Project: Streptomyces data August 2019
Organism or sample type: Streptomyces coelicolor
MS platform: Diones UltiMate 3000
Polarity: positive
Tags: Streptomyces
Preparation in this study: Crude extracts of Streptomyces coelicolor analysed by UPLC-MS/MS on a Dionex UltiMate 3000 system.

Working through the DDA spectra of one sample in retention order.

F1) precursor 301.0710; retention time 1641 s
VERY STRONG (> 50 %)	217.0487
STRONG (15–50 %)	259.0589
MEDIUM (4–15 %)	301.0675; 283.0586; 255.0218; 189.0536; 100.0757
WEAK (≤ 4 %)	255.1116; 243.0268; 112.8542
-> Composition C16H13O6+; not identified further.
Annotated peaks: 189.0536 C11H9O3+ | 217.0487 C12H9O4+ | 259.0589 C14H11O5+ | 283.0586 C16H11O5+ | 301.0675 precursor

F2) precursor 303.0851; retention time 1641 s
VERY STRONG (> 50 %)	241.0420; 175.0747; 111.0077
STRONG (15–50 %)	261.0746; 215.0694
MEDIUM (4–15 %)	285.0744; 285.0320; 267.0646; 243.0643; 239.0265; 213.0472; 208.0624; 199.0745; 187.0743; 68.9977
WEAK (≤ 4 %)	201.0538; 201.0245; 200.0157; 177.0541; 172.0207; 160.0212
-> Likely formula C16H14O6 ([M+H]+, ion C16H15O6+).
Ranked candidates for C16H14O6 [M+H]+: EM18, CC1(O)CC(=O)c2c(O)cccc2C1c1cc(=O)cc(O)o1 0.19 | CC1(O)CC(=O)c2c(Cc3cc(O)cc(=O)o3)cccc2O1 0.17 | Mutactin, Cc1cc(O)c2c(c1-c1cc(=O)cc(O)o1)CC(O)CC2=O 0.11 | none of these 0.53
Annotated peaks: 68.9977 C3HO2+ | 111.0077 C5H3O3+ | 175.0747 C11H11O2+ | 187.0743 C12H11O2+ | 199.0745 C13H11O2+ | 215.0694 C13H11O3+ | 243.0643 C14H11O4+ | 261.0746 C14H13O5+ | 267.0646 C16H11O4+ | 285.0744 C16H13O5+

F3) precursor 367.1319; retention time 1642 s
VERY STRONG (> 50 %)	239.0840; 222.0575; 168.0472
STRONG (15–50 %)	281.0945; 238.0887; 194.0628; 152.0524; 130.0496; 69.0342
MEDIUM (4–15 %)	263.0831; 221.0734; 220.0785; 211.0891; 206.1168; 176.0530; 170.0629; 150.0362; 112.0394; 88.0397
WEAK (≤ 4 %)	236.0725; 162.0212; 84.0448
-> Likely formula C17H22N2O5S ([M+H]+, ion C17H23N2O5S+). Likely class: Carboxylic acids and derivatives.
Annotated peaks: 69.0342 C4H5O+ | 88.0397 C3H6NO2+ | 112.0394 C5H6NO2+ | 130.0496 C5H8NO3+ | 150.0362 C8H8NS+ | 152.0524 C8H10NS+ | 168.0472 C8H10NOS+ | 170.0629 C8H12NOS+ | 176.0530 C10H10NS+ | 194.0628 C10H12NOS+ | 206.1168 C12H16NO2+ | 211.0891 C10H15N2OS+ | 220.0785 C12H14NOS+ | 221.0734 C11H13N2OS+ | 222.0575 C11H12NO2S+ | 238.0887 C12H16NO2S+ | 239.0840 C11H15N2O2S+ | 263.0831 C13H15N2O2S+ | 281.0945 C13H17N2O3S+

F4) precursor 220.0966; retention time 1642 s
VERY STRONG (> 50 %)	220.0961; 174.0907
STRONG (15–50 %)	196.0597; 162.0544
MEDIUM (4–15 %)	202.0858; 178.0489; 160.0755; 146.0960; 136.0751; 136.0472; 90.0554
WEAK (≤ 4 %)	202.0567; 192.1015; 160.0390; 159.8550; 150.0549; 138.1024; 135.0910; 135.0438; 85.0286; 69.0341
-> Composition C12H14NO3+; not identified further.
Annotated peaks: 85.0286 C4H5O2+ | 90.0554 C3H8NO2+ | 135.0438 C8H7O2+ | 136.0751 C8H10NO+ | 146.0960 C10H12N+ | 150.0549 C8H8NO2+ | 160.0755 C10H10NO+ | 162.0544 C9H8NO2+ | 174.0907 C11H12NO+ | 178.0489 C9H8NO3+ | 202.0858 C12H12NO2+ | 220.0961 precursor

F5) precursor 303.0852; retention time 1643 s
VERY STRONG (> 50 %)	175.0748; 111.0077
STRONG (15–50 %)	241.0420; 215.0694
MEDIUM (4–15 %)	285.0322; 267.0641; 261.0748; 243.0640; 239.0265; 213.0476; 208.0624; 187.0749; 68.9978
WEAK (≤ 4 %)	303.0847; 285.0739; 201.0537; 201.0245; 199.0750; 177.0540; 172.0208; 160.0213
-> Likely formula C16H14O6 ([M+H]+, ion C16H15O6+).
Ranked candidates for C16H14O6 [M+H]+: EM18, CC1(O)CC(=O)c2c(O)cccc2C1c1cc(=O)cc(O)o1 0.19 | CC1(O)CC(=O)c2c(Cc3cc(O)cc(=O)o3)cccc2O1 0.17 | Mutactin, Cc1cc(O)c2c(c1-c1cc(=O)cc(O)o1)CC(O)CC2=O 0.11 | none of these 0.53
Annotated peaks: 68.9978 C3HO2+ | 111.0077 C5H3O3+ | 175.0748 C11H11O2+ | 187.0749 C12H11O2+ | 215.0694 C13H11O3+ | 243.0640 C14H11O4+ | 261.0748 C14H13O5+ | 267.0641 C16H11O4+ | 303.0847 precursor

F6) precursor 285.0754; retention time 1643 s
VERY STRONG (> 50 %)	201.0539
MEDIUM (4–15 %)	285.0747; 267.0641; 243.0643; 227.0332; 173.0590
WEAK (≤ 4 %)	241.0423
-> Composition C16H13O5+; not identified further. May be an in-source fragment.
Annotated peaks: 173.0590 C11H9O2+ | 201.0539 C12H9O3+ | 227.0332 C13H7O4+ | 243.0643 C14H11O4+ | 267.0641 C16H11O4+ | 285.0747 precursor

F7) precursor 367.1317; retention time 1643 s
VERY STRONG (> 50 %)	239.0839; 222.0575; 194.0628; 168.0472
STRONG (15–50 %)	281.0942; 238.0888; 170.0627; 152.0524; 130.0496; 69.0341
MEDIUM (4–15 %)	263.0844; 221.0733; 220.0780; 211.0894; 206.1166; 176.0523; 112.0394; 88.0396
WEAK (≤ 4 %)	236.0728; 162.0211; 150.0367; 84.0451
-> Likely formula C17H22N2O5S ([M+H]+, ion C17H23N2O5S+). Likely class: Carboxylic acids and derivatives.
Annotated peaks: 69.0341 C4H5O+ | 88.0396 C3H6NO2+ | 112.0394 C5H6NO2+ | 130.0496 C5H8NO3+ | 152.0524 C8H10NS+ | 168.0472 C8H10NOS+ | 170.0627 C8H12NOS+ | 176.0523 C10H10NS+ | 194.0628 C10H12NOS+ | 206.1166 C12H16NO2+ | 211.0894 C10H15N2OS+ | 220.0780 C12H14NOS+ | 221.0733 C11H13N2OS+ | 222.0575 C11H12NO2S+ | 238.0888 C12H16NO2S+ | 239.0839 C11H15N2O2S+ | 263.0844 C13H15N2O2S+ | 281.0942 C13H17N2O3S+

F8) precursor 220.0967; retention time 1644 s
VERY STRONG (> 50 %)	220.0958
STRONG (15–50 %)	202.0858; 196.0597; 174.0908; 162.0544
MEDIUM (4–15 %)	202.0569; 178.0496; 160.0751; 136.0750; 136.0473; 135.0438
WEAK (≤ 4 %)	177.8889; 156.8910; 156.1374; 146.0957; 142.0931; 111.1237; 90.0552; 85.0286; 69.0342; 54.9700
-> Composition C12H14NO3+; not identified further.
Annotated peaks: 69.0342 C4H5O+ | 85.0286 C4H5O2+ | 90.0552 C3H8NO2+ | 135.0438 C8H7O2+ | 136.0750 C8H10NO+ | 146.0957 C10H12N+ | 160.0751 C10H10NO+ | 162.0544 C9H8NO2+ | 174.0908 C11H12NO+ | 178.0496 C9H8NO3+ | 202.0858 C12H12NO2+ | 220.0958 precursor

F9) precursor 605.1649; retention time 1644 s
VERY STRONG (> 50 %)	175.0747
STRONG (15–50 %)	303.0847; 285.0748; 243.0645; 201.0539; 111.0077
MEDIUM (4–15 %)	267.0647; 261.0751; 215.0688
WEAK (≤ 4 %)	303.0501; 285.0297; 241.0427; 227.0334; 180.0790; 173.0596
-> Composition C32H29O12+; not identified further.
Annotated peaks: 111.0077 C5H3O3+ | 175.0747 C11H11O2+ | 201.0539 C12H9O3+ | 215.0688 C13H11O3+ | 243.0645 C14H11O4+ | 261.0751 C14H13O5+ | 267.0647 C16H11O4+ | 285.0748 C16H13O5+ | 303.0847 C16H15O6+

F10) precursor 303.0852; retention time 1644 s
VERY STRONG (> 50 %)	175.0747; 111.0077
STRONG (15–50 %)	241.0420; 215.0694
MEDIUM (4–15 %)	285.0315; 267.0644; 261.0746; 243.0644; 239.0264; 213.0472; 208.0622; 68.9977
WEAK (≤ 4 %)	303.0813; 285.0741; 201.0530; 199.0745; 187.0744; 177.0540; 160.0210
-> Composition C16H15O6+; not identified further.
Annotated peaks: 68.9977 C3HO2+ | 111.0077 C5H3O3+ | 175.0747 C11H11O2+ | 215.0694 C13H11O3+ | 243.0644 C14H11O4+ | 261.0746 C14H13O5+ | 267.0644 C16H11O4+

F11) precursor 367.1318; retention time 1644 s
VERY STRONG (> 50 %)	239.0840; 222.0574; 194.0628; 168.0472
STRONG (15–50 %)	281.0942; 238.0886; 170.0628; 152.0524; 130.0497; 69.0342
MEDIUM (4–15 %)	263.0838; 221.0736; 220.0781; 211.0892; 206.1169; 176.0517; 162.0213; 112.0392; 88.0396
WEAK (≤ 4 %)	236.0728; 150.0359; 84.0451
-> Likely formula C17H22N2O5S ([M+H]+, ion C17H23N2O5S+). Likely class: Carboxylic acids and derivatives.
Annotated peaks: 69.0342 C4H5O+ | 88.0396 C3H6NO2+ | 112.0392 C5H6NO2+ | 130.0497 C5H8NO3+ | 152.0524 C8H10NS+ | 162.0213 C5H8NO3S+ | 168.0472 C8H10NOS+ | 170.0628 C8H12NOS+ | 176.0517 C10H10NS+ | 194.0628 C10H12NOS+ | 206.1169 C12H16NO2+ | 211.0892 C10H15N2OS+ | 220.0781 C12H14NOS+ | 221.0736 C11H13N2OS+ | 222.0574 C11H12NO2S+ | 238.0886 C12H16NO2S+ | 239.0840 C11H15N2O2S+ | 263.0838 C13H15N2O2S+ | 281.0942 C13H17N2O3S+

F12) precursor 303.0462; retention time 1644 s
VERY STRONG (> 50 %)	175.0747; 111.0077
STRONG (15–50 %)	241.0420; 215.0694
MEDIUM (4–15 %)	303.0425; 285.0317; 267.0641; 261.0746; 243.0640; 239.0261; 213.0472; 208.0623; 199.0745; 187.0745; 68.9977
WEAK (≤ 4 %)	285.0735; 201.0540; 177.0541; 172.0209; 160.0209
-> Level 4: C8H10ClF3N4O3 | [M+H]+.
Annotated peaks: 111.0077 C5H3O3+ | 213.0472 C6H8F3N2O3+ | 215.0694 C8H10FN3O3+• | 303.0425 precursor

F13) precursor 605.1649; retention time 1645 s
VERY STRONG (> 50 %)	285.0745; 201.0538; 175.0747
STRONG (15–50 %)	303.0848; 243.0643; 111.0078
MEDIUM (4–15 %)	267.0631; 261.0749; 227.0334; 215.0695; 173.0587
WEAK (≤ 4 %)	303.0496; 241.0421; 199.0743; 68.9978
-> Composition C32H29O12+; not identified further.
Annotated peaks: 111.0078 C5H3O3+ | 173.0587 C11H9O2+ | 175.0747 C11H11O2+ | 201.0538 C12H9O3+ | 215.0695 C13H11O3+ | 227.0334 C13H7O4+ | 243.0643 C14H11O4+ | 261.0749 C14H13O5+ | 267.0631 C16H11O4+ | 285.0745 C16H13O5+ | 303.0848 C16H15O6+

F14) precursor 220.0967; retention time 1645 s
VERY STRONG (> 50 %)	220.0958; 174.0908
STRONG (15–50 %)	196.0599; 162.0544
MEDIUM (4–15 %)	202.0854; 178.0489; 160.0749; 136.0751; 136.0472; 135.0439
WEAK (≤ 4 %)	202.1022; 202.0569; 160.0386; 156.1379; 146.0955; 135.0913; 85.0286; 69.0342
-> Composition C12H14NO3+; not identified further.
Annotated peaks: 69.0342 C4H5O+ | 85.0286 C4H5O2+ | 135.0439 C8H7O2+ | 136.0751 C8H10NO+ | 146.0955 C10H12N+ | 160.0386 C9H6NO2+ | 160.0749 C10H10NO+ | 162.0544 C9H8NO2+ | 174.0908 C11H12NO+ | 178.0489 C9H8NO3+ | 202.0854 C12H12NO2+ | 220.0958 precursor

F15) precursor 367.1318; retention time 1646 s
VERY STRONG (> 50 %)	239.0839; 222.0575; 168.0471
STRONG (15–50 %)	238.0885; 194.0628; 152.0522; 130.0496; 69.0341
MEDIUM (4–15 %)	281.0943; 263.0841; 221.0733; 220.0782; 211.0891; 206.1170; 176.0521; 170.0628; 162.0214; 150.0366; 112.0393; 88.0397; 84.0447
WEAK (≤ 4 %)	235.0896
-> Likely formula C17H22N2O5S ([M+H]+, ion C17H23N2O5S+). Likely class: Carboxylic acids and derivatives.
Annotated peaks: 69.0341 C4H5O+ | 84.0447 C4H6NO+ | 88.0397 C3H6NO2+ | 112.0393 C5H6NO2+ | 130.0496 C5H8NO3+ | 150.0366 C8H8NS+ | 152.0522 C8H10NS+ | 162.0214 C5H8NO3S+ | 168.0471 C8H10NOS+ | 170.0628 C8H12NOS+ | 176.0521 C10H10NS+ | 194.0628 C10H12NOS+ | 206.1170 C12H16NO2+ | 211.0891 C10H15N2OS+ | 220.0782 C12H14NOS+ | 221.0733 C11H13N2OS+ | 222.0575 C11H12NO2S+ | 238.0885 C12H16NO2S+ | 239.0839 C11H15N2O2S+ | 263.0841 C13H15N2O2S+ | 281.0943 C13H17N2O3S+

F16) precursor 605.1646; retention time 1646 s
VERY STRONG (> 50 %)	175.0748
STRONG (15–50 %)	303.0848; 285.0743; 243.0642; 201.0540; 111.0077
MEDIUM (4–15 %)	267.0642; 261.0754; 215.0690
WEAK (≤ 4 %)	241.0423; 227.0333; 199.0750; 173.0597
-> Composition C32H29O12+; not identified further.
Annotated peaks: 111.0077 C5H3O3+ | 175.0748 C11H11O2+ | 201.0540 C12H9O3+ | 215.0690 C13H11O3+ | 243.0642 C14H11O4+ | 261.0754 C14H13O5+ | 267.0642 C16H11O4+ | 285.0743 C16H13O5+ | 303.0848 C16H15O6+

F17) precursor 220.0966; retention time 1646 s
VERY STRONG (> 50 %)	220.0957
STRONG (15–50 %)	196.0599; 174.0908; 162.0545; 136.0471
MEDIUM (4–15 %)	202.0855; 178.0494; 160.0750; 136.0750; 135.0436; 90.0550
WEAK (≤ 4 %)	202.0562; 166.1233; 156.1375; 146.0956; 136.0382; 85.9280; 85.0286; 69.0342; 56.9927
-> Composition C12H14NO3+; not identified further.
Annotated peaks: 69.0342 C4H5O+ | 85.0286 C4H5O2+ | 90.0550 C3H8NO2+ | 135.0436 C8H7O2+ | 136.0382 C7H6NO2+ | 136.0750 C8H10NO+ | 146.0956 C10H12N+ | 160.0750 C10H10NO+ | 162.0545 C9H8NO2+ | 174.0908 C11H12NO+ | 178.0494 C9H8NO3+ | 202.0855 C12H12NO2+ | 220.0957 precursor

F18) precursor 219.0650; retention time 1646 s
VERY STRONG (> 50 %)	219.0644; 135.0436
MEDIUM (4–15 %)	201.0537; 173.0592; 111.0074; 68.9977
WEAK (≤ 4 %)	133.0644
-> Likely formula C12H10O4 ([M+H]+, ion C12H11O4+).
Ranked candidates for C12H10O4 [M+H]+: Cc1cccc(O)c1-c1cc(O)cc(=O)o1 (in silico) 0.06 | 3-acetyl-4-hydroxy-5-methylchromen-2-one, CC(=O)c1c(O)c2c(C)cccc2oc1=O 0.05 | none of these 0.89
Annotated peaks: 68.9977 C3HO2+ | 111.0074 C5H3O3+ | 135.0436 C8H7O2+ | 173.0592 C11H9O2+ | 201.0537 C12H9O3+ | 219.0644 precursor

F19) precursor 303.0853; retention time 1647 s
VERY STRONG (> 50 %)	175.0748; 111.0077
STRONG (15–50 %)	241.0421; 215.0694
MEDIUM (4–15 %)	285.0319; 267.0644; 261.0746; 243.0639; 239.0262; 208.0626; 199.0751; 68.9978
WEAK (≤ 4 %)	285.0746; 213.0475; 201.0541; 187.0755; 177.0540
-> Composition C16H15O6+; not identified further.
Annotated peaks: 68.9978 C3HO2+ | 111.0077 C5H3O3+ | 175.0748 C11H11O2+ | 199.0751 C13H11O2+ | 215.0694 C13H11O3+ | 243.0639 C14H11O4+ | 261.0746 C14H13O5+ | 267.0644 C16H11O4+

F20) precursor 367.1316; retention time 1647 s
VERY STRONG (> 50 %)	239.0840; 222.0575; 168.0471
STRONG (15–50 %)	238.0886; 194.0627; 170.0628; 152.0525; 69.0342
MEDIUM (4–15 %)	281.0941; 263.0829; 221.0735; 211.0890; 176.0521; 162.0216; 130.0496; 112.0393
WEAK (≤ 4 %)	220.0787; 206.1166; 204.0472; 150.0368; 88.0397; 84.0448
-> Likely formula C17H22N2O5S ([M+H]+, ion C17H23N2O5S+). Likely class: Carboxylic acids and derivatives.
Annotated peaks: 69.0342 C4H5O+ | 112.0393 C5H6NO2+ | 130.0496 C5H8NO3+ | 152.0525 C8H10NS+ | 162.0216 C5H8NO3S+ | 168.0471 C8H10NOS+ | 170.0628 C8H12NOS+ | 176.0521 C10H10NS+ | 194.0627 C10H12NOS+ | 211.0890 C10H15N2OS+ | 221.0735 C11H13N2OS+ | 222.0575 C11H12NO2S+ | 238.0886 C12H16NO2S+ | 239.0840 C11H15N2O2S+ | 263.0829 C13H15N2O2S+ | 281.0941 C13H17N2O3S+

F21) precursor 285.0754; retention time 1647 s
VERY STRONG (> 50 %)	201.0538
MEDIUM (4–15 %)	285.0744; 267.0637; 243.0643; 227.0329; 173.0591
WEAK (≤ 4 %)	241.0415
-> Composition C16H13O5+; not identified further. May be an in-source fragment.
Annotated peaks: 173.0591 C11H9O2+ | 201.0538 C12H9O3+ | 227.0329 C13H7O4+ | 243.0643 C14H11O4+ | 267.0637 C16H11O4+ | 285.0744 precursor

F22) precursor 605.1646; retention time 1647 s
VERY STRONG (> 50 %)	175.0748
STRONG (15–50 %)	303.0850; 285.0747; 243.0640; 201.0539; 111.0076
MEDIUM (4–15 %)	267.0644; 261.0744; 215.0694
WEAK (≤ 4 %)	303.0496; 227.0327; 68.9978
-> Composition C32H29O12+; not identified further.
Annotated peaks: 111.0076 C5H3O3+ | 175.0748 C11H11O2+ | 201.0539 C12H9O3+ | 215.0694 C13H11O3+ | 243.0640 C14H11O4+ | 261.0744 C14H13O5+ | 267.0644 C16H11O4+ | 285.0747 C16H13O5+ | 303.0850 C16H15O6+

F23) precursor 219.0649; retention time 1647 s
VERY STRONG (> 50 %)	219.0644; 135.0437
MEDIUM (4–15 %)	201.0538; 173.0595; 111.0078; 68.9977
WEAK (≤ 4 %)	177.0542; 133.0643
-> Likely formula C12H10O4 ([M+H]+, ion C12H11O4+).
Ranked candidates for C12H10O4 [M+H]+: Cc1cccc(O)c1-c1cc(O)cc(=O)o1 (in silico) 0.06 | 3-acetyl-4-hydroxy-5-methylchromen-2-one, CC(=O)c1c(O)c2c(C)cccc2oc1=O 0.05 | none of these 0.89
Annotated peaks: 68.9977 C3HO2+ | 111.0078 C5H3O3+ | 135.0437 C8H7O2+ | 173.0595 C11H9O2+ | 201.0538 C12H9O3+ | 219.0644 precursor

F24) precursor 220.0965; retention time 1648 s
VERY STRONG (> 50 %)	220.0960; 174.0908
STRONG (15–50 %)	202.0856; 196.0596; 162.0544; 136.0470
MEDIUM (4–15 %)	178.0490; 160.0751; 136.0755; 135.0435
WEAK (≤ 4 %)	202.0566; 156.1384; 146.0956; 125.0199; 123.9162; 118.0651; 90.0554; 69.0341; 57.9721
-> Composition C12H14NO3+; not identified further.
Annotated peaks: 69.0341 C4H5O+ | 90.0554 C3H8NO2+ | 135.0435 C8H7O2+ | 136.0755 C8H10NO+ | 146.0956 C10H12N+ | 160.0751 C10H10NO+ | 162.0544 C9H8NO2+ | 174.0908 C11H12NO+ | 178.0490 C9H8NO3+ | 202.0856 C12H12NO2+ | 220.0960 precursor

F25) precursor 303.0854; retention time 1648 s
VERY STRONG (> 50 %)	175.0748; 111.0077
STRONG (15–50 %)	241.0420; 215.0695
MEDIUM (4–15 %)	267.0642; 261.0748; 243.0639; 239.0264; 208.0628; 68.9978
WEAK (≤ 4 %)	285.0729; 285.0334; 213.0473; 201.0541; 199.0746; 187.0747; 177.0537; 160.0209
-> Composition C16H15O6+; not identified further.
Annotated peaks: 68.9978 C3HO2+ | 111.0077 C5H3O3+ | 175.0748 C11H11O2+ | 215.0695 C13H11O3+ | 243.0639 C14H11O4+ | 261.0748 C14H13O5+ | 267.0642 C16H11O4+
